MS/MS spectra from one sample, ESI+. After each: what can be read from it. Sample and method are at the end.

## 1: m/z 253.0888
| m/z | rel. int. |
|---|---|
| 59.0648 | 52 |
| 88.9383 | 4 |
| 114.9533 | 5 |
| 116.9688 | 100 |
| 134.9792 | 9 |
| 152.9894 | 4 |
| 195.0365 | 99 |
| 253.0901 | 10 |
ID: Unknown. Eluted at 695 s.

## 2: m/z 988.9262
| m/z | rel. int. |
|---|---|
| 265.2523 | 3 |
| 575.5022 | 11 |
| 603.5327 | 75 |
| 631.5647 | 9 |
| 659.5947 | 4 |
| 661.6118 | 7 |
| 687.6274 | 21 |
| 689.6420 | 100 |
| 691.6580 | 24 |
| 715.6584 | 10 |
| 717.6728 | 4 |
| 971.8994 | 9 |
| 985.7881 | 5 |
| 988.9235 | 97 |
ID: Lipid: TG 60:2 (C63H118O6, [M+NH4]+). Eluted at 689 s.
Assigned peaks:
- 988.9235: C63H122NO6+ precursor
- 971.8994: C63H119O6+
- 715.6584: C47H87O4+
- 691.6580: C45H87O4+
- 689.6420: C45H85O4+
- 687.6274: C45H83O4+
- 661.6118: C43H81O4+
- 659.5947: C43H79O4+
- 631.5647: C41H75O4+
- 603.5327: C39H71O4+
- 575.5022: C37H67O4+

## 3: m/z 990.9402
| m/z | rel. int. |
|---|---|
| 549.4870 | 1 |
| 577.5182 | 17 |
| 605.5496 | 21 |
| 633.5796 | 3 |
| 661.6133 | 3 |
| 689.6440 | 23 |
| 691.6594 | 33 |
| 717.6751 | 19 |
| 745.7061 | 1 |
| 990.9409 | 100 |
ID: Level 3: TG 60:1 | C63H120O6 | [M+NH4]+. Eluted at 706 s.
Assigned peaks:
- 990.9409: C63H124NO6+ precursor
- 717.6751: C47H89O4+
- 691.6594: C45H87O4+
- 689.6440: C45H85O4+
- 661.6133: C43H81O4+
- 633.5796: C41H77O4+
- 605.5496: C39H73O4+
- 577.5182: C37H69O4+

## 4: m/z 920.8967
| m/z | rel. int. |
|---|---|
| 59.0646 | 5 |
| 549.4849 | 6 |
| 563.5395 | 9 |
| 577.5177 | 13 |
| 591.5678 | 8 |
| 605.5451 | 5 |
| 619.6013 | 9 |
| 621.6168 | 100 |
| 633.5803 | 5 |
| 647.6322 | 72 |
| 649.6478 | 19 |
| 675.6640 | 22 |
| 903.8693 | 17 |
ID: Ion formula probably C59H118NO5+. Eluted at 699 s.
Assigned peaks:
- 675.6640: C45H87O3+
- 649.6478: C43H85O3+
- 647.6322: C43H83O3+
- 621.6168: C41H81O3+
- 619.6013: C41H79O3+
- 563.5395: C37H71O3+

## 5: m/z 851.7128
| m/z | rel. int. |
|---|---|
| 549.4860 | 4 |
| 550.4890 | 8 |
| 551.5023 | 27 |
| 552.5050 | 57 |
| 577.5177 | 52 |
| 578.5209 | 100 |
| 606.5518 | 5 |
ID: Unassigned. Eluted at 699 s.

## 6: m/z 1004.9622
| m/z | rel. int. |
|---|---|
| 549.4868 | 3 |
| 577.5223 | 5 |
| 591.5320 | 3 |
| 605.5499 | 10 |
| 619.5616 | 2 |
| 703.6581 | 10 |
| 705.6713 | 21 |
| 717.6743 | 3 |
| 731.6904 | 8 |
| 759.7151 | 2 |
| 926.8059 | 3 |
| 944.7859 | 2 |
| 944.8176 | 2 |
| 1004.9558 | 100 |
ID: [M+NH4]+ of TG 61:1, C64H122O6 (rule-based lipid annotation). Only the total of carbons and double bonds is known. Eluted at 717 s.
Assigned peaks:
- 1004.9558: C64H126NO6+ precursor
- 731.6904: C48H91O4+
- 717.6743: C47H89O4+
- 703.6581: C46H87O4+
- 605.5499: C39H73O4+
- 591.5320: C38H71O4+
- 577.5223: C37H69O4+

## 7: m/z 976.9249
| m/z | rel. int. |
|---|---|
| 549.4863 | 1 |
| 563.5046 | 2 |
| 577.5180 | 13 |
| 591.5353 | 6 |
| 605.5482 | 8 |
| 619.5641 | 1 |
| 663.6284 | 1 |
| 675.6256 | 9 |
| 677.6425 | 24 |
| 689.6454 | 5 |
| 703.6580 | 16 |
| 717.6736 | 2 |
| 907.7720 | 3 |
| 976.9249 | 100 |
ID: Lipid: TG 59:1 (C62H118O6, [M+NH4]+). Sum composition; the individual chains are not resolved. Eluted at 697 s.
Assigned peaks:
- 976.9249: C62H122NO6+ precursor
- 717.6736: C47H89O4+
- 703.6580: C46H87O4+
- 689.6454: C45H85O4+
- 677.6425: C44H85O4+
- 675.6256: C44H83O4+
- 663.6284: C43H83O4+
- 619.5641: C40H75O4+
- 605.5482: C39H73O4+
- 591.5353: C38H71O4+
- 577.5180: C37H69O4+
- 563.5046: C36H67O4+
- 549.4863: C35H65O4+

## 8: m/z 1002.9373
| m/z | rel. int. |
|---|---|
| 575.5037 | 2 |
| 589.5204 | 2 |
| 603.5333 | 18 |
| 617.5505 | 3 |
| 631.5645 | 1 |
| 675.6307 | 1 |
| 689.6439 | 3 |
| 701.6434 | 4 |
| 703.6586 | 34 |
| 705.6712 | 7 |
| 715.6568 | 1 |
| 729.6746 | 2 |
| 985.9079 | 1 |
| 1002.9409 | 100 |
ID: Lipid: TG 61:2 (C64H120O6, [M+NH4]+). Eluted at 700 s.
Assigned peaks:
- 1002.9409: C64H124NO6+ precursor
- 729.6746: C48H89O4+
- 703.6586: C46H87O4+
- 701.6434: C46H85O4+
- 689.6439: C45H85O4+
- 617.5505: C40H73O4+
- 603.5333: C39H71O4+
- 589.5204: C38H69O4+
- 575.5037: C37H67O4+

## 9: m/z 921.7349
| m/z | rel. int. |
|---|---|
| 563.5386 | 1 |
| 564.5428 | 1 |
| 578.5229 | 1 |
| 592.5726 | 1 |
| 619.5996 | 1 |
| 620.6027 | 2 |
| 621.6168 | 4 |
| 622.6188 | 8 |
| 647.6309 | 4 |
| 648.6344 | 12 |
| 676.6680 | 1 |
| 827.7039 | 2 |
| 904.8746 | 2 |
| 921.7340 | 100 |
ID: Unknown. Eluted at 694 s.

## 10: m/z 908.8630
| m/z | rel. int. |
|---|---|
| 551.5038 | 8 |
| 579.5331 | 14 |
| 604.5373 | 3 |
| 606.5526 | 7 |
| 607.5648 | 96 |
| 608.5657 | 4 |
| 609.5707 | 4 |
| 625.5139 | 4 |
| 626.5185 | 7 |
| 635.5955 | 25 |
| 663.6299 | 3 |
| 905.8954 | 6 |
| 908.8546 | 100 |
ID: Level 3: TG 54:0 | C57H110O6 | [M+NH4]+. Eluted at 741 s.
Assigned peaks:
- 908.8546: C57H114NO6+ precursor
- 635.5955: C41H79O4+
- 607.5648: C39H75O4+
- 579.5331: C37H71O4+
- 551.5038: C35H67O4+

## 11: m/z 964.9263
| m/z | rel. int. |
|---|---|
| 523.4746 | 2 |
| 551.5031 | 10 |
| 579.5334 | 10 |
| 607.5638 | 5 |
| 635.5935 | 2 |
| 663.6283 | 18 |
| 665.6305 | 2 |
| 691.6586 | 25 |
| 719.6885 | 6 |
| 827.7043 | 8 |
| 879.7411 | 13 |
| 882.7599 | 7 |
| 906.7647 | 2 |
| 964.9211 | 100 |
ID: Level 3: TG 58:0 | C61H118O6 | [M+NH4]+. Eluted at 704 s.
Assigned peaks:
- 964.9211: C61H122NO6+ precursor
- 719.6885: C47H91O4+
- 691.6586: C45H87O4+
- 663.6283: C43H83O4+
- 607.5638: C39H75O4+
- 579.5334: C37H71O4+
- 551.5031: C35H67O4+

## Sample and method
Organism: Homo sapiens
Material: white subcutaneous adipose tissue
Method: QTOF positive mode
Project: Metabolomics Workbench ST000662 - GNPS - Lipidomics of hormone-sensitive lipase variants
